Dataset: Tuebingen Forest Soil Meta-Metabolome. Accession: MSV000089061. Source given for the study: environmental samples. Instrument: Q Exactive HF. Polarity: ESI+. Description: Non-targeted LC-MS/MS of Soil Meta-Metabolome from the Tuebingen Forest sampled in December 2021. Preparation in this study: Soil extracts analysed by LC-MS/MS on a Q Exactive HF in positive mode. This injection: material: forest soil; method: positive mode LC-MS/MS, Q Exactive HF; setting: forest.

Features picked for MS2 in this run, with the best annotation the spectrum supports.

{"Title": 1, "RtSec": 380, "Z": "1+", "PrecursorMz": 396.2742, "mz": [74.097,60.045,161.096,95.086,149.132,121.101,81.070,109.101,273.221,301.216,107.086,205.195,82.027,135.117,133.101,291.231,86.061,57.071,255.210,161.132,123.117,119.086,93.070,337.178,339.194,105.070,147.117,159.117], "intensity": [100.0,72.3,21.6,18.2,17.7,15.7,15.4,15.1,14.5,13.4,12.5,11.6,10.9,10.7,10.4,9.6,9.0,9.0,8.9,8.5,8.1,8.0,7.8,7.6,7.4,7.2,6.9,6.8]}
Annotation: The ion is C22H38NO5+. (p = 0.99).
Peak formulas, by exact mass: 57.071 C4H9+ | 81.070 C6H9+ | 93.070 C7H9+ | 95.086 C7H11+ | 105.070 C8H9+ | 107.086 C8H11+ | 109.101 C8H13+ | 119.086 C9H11+ | 161.096 C11H13O+ | 205.195 C15H25+ | 273.221 C19H29O+ | 301.216 C20H29O2+

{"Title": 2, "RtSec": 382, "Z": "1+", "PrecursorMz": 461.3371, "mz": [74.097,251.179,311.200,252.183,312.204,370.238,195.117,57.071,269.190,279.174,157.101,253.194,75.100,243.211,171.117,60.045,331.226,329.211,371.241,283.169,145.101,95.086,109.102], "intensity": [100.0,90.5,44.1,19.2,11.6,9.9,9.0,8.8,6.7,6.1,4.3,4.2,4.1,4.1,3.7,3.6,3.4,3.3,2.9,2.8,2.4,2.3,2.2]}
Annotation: No annotation.

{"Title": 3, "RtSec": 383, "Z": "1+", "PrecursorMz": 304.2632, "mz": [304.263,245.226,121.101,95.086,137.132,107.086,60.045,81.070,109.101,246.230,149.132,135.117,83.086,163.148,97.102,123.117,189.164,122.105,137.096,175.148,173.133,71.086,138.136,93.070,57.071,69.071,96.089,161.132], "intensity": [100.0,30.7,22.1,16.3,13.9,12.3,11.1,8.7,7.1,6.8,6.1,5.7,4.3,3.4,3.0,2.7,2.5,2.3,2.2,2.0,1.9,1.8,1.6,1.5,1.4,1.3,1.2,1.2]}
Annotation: The ion is C20H34NO+. (p = 0.99).
Peak formulas, by exact mass: 57.071 C4H9+ | 60.045 C2H6NO+ | 69.071 C5H9+ | 71.086 C5H11+ | 81.070 C6H9+ | 83.086 C6H11+ | 93.070 C7H9+ | 95.086 C7H11+ | 97.102 C7H13+ | 107.086 C8H11+ | 109.101 C8H13+ | 137.096 C9H13O+ | 137.132 C10H17+ | 163.148 C12H19+ | 175.148 C13H19+ | 189.164 C14H21+ | 245.226 C18H29+ | 304.263 C20H34NO+ precursor

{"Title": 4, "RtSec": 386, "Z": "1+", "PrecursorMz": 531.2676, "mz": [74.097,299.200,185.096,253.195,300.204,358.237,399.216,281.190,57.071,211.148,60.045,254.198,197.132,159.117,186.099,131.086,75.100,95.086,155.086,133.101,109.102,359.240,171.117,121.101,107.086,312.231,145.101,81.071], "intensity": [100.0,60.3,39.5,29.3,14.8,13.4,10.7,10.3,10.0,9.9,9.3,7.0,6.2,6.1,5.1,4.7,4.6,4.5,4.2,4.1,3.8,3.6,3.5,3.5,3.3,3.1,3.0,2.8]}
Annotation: Unknown.

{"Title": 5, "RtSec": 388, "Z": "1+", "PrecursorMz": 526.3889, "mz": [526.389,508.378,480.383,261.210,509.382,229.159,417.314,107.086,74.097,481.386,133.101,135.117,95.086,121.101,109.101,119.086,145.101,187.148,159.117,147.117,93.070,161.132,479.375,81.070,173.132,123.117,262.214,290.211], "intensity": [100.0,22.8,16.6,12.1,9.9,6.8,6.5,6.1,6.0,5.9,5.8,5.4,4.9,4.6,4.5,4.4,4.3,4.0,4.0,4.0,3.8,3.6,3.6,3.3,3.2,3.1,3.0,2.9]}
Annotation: The ion is C33H52NO4+. (p = 0.92).
Peak formulas, by exact mass: 74.097 C4H12N+ | 81.070 C6H9+ | 93.070 C7H9+ | 95.086 C7H11+ | 107.086 C8H11+ | 109.101 C8H13+ | 119.086 C9H11+ | 187.148 C14H19+ | 229.159 C16H21O+ | 261.210 C17H27NO+• | 290.211 C18H28NO2+ | 417.314 C30H41O+ | 479.375 C32H49NO2+• | 480.383 C32H50NO2+ | 508.378 C33H50NO3+ | 526.389 C33H52NO4+ precursor

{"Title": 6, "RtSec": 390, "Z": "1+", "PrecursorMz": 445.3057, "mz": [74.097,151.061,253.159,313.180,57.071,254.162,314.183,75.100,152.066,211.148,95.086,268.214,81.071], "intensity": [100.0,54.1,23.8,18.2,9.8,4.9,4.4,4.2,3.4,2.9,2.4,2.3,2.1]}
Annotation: Unknown.

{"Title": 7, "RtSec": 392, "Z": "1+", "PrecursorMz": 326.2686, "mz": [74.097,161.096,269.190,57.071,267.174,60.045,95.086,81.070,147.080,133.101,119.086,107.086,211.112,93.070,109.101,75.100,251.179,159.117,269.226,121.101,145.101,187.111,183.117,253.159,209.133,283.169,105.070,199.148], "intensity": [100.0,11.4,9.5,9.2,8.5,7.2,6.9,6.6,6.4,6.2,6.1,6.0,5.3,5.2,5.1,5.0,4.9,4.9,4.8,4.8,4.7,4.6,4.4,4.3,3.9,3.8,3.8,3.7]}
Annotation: The ion is C19H36NO3+. (p = 0.98).
Peak formulas, by exact mass: 57.071 C4H9+ | 60.045 C2H6NO+ | 74.097 C4H12N+ | 81.070 C6H9+ | 93.070 C7H9+ | 95.086 C7H11+ | 107.086 C8H11+ | 109.101 C8H13+ | 119.086 C9H11+ | 147.080 C10H11O+ | 161.096 C11H13O+

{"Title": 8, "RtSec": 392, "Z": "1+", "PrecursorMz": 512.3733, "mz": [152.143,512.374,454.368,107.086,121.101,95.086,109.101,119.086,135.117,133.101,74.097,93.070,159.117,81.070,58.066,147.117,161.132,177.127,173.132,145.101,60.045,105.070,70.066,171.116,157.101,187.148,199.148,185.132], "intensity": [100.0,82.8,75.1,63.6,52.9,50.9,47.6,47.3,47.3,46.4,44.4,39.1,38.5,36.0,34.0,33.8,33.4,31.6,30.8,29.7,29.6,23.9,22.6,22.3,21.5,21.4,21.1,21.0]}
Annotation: Ion formula probably C32H50NO4+. (p = 0.63).
Peak formulas, by exact mass: 58.066 C3H8N+ | 60.045 C2H6NO+ | 70.066 C4H8N+ | 74.097 C4H12N+ | 81.070 C6H9+ | 93.070 C7H9+ | 95.086 C7H11+ | 105.070 C8H9+ | 107.086 C8H11+ | 109.101 C8H13+ | 119.086 C9H11+ | 152.143 C10H18N+ | 177.127 C12H17O+ | 187.148 C14H19+ | 199.148 C15H19+ | 454.368 C30H48NO2+ | 512.374 C32H50NO4+ precursor

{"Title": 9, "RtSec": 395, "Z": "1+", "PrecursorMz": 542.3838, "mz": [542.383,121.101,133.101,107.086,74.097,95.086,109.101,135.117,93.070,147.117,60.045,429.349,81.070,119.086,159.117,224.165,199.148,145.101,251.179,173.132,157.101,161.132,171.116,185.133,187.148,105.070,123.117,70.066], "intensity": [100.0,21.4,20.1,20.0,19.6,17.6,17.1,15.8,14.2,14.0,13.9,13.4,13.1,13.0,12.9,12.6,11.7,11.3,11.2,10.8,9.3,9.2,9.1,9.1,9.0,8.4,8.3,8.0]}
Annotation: The ion is C33H52NO5+. (p = 0.91).
Peak formulas, by exact mass: 60.045 C2H6NO+ | 70.066 C4H8N+ | 74.097 C4H12N+ | 81.070 C6H9+ | 93.070 C7H9+ | 95.086 C7H11+ | 105.070 C8H9+ | 107.086 C8H11+ | 109.101 C8H13+ | 119.086 C9H11+ | 187.148 C14H19+ | 199.148 C15H19+ | 224.165 C13H22NO2+ | 251.179 C19H23+ | 542.383 C33H52NO5+ precursor

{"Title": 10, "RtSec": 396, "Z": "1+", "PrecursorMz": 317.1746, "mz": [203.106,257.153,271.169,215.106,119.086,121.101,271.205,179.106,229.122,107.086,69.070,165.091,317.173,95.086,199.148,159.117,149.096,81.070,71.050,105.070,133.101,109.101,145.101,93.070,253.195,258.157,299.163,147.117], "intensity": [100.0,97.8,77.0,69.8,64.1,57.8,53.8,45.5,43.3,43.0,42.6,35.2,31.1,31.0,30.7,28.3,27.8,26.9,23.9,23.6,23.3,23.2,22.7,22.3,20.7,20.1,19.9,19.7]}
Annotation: The ion is C19H25O4+. (p = 0.99).
Peak formulas, by exact mass: 69.070 C5H9+ | 71.050 C4H7O+ | 81.070 C6H9+ | 93.070 C7H9+ | 95.086 C7H11+ | 105.070 C8H9+ | 107.086 C8H11+ | 109.101 C8H13+ | 119.086 C9H11+ | 149.096 C10H13O+ | 165.091 C10H13O2+ | 179.106 C11H15O2+ | 199.148 C15H19+ | 203.106 C13H15O2+ | 215.106 C14H15O2+ | 229.122 C15H17O2+ | 257.153 C17H21O2+ | 271.169 C18H23O2+ | 317.173 C19H25O4+ precursor

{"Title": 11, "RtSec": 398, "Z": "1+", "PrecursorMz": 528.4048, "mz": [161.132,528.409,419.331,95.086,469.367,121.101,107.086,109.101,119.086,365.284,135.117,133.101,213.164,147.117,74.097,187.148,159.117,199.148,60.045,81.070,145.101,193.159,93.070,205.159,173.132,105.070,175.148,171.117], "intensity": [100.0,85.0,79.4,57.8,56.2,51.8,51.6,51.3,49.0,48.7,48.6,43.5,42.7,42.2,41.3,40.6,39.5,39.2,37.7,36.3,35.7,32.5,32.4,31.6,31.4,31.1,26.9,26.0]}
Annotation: Not annotated.

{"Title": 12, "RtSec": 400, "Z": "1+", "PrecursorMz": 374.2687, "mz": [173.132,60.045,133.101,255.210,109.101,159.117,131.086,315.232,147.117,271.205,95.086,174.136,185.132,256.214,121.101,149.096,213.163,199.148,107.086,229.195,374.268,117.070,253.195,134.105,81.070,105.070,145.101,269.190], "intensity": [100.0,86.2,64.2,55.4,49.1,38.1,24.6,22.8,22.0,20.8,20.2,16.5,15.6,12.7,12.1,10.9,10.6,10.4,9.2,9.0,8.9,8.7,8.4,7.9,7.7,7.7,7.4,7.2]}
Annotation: C23H36NO3+; most likely C23H35NO3 as [M+H]+. No structure assigned. Class: Prenol lipids. (p = 0.92).
Peak formulas, by exact mass: 60.045 C2H6NO+ | 81.070 C6H9+ | 95.086 C7H11+ | 105.070 C8H9+ | 107.086 C8H11+ | 109.101 C8H13+ | 117.070 C9H9+ | 149.096 C10H13O+ | 199.148 C15H19+ | 213.163 C16H21+ | 229.195 C17H25+ | 253.195 C19H25+ | 255.210 C19H27+ | 269.190 C19H25O+ | 271.205 C19H27O+ | 315.232 C21H31O2+ | 374.268 C23H36NO3+ precursor

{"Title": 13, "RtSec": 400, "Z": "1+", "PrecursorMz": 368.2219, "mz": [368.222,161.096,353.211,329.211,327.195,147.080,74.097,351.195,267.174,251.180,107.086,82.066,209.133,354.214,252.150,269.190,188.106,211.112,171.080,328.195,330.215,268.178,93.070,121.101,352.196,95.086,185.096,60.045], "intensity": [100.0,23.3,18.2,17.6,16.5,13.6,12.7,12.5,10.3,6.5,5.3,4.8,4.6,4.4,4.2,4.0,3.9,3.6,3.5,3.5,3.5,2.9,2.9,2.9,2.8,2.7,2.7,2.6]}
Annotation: Ion formula probably C23H30NO3+. (p = 0.84).
Peak formulas, by exact mass: 60.045 C2H6NO+ | 74.097 C4H12N+ | 82.066 C5H8N+ | 93.070 C7H9+ | 95.086 C7H11+ | 107.086 C8H11+ | 147.080 C10H11O+ | 161.096 C11H13O+ | 171.080 C12H11O+ | 185.096 C13H13O+ | 188.106 C12H14NO+ | 209.133 C16H17+ | 211.112 C15H15O+ | 251.180 C19H23+ | 252.150 C18H20O+• | 267.174 C19H23O+ | 269.190 C19H25O+ | 327.195 C21H27O3+ | 329.211 C21H29O3+ | 351.195 C23H27O3+ | 368.222 C23H30NO3+ precursor

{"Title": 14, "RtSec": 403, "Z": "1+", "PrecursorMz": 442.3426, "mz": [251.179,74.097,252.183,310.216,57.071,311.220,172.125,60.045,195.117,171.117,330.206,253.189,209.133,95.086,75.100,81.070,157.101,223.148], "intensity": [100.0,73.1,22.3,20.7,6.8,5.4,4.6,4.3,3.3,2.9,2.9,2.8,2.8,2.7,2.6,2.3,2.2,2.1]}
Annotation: Unassigned.

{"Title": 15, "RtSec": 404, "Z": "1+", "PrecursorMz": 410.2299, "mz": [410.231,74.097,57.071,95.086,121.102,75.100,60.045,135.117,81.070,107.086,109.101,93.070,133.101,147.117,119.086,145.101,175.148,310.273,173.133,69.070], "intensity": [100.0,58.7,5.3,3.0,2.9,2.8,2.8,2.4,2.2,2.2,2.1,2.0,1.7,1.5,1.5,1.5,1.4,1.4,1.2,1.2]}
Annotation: The ion is C23H33NNaO4+. Another ion of the same compound would help confirm this. (p = 0.96).
Peak formulas, by exact mass: 57.071 C4H9+ | 60.045 C2H6NO+ | 74.097 C4H12N+ | 95.086 C7H11+ | 410.231 C23H33NNaO4+ precursor

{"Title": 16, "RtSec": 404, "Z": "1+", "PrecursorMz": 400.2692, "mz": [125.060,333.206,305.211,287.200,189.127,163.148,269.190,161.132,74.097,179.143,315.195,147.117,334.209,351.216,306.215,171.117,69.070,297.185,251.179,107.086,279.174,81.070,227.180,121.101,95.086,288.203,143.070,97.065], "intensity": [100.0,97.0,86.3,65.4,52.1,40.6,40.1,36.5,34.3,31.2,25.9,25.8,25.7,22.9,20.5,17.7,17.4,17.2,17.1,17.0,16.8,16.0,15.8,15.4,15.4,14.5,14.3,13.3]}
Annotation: The ion is C21H38NO6+. (p = 0.99).
Peak formulas, by exact mass: 69.070 C5H9+ | 81.070 C6H9+ | 95.086 C7H11+ | 97.065 C6H9O+ | 107.086 C8H11+ | 125.060 C7H9O2+ | 143.070 C7H11O3+ | 163.148 C12H19+ | 179.143 C12H19O+ | 189.127 C13H17O+ | 251.179 C19H23+ | 269.190 C19H25O+ | 287.200 C19H27O2+ | 297.185 C20H25O2+ | 305.211 C19H29O3+ | 315.195 C20H27O3+ | 333.206 C20H29O4+ | 351.216 C20H31O5+

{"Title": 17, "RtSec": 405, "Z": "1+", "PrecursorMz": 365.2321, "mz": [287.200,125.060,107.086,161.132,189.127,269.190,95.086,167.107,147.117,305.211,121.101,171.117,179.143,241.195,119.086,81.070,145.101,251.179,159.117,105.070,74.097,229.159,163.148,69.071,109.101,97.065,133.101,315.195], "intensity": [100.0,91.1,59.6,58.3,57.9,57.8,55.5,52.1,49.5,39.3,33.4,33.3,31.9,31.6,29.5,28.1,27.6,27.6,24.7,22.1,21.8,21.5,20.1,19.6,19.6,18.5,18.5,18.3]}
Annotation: The ion is C21H33O5+. (p = 1.00).
Peak formulas, by exact mass: 69.071 C5H9+ | 81.070 C6H9+ | 95.086 C7H11+ | 97.065 C6H9O+ | 105.070 C8H9+ | 107.086 C8H11+ | 109.101 C8H13+ | 119.086 C9H11+ | 125.060 C7H9O2+ | 163.148 C12H19+ | 167.107 C10H15O2+ | 179.143 C12H19O+ | 189.127 C13H17O+ | 229.159 C16H21O+ | 241.195 C18H25+ | 251.179 C19H23+ | 269.190 C19H25O+ | 287.200 C19H27O2+ | 305.211 C19H29O3+ | 315.195 C20H27O3+

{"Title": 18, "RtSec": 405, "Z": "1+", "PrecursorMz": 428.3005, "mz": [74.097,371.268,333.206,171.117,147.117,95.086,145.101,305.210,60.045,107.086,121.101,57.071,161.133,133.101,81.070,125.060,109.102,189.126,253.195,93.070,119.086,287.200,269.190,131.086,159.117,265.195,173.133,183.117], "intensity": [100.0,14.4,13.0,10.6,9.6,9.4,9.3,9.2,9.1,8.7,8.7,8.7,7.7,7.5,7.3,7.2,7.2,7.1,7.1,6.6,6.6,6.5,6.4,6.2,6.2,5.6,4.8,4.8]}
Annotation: The ion is C23H42NO6+. (p = 0.96).
Peak formulas, by exact mass: 57.071 C4H9+ | 81.070 C6H9+ | 93.070 C7H9+ | 95.086 C7H11+ | 107.086 C8H11+ | 109.102 C8H13+ | 119.086 C9H11+ | 125.060 C7H9O2+ | 183.117 C14H15+ | 265.195 C20H25+ | 333.206 C20H29O4+

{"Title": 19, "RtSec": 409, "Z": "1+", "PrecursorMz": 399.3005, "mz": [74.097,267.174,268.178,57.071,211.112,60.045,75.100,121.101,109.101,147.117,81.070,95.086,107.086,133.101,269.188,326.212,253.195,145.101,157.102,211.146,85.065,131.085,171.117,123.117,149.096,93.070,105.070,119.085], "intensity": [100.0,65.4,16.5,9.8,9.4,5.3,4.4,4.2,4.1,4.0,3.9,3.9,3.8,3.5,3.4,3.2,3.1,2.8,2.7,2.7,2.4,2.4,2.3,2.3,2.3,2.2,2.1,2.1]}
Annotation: No annotation.

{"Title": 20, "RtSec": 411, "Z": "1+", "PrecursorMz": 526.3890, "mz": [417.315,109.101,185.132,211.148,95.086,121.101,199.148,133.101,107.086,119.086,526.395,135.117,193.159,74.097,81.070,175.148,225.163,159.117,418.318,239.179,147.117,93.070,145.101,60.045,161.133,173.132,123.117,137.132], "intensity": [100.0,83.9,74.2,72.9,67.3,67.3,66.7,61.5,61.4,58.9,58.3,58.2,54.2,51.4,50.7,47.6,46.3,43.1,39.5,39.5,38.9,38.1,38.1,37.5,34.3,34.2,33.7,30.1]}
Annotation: Unassigned.
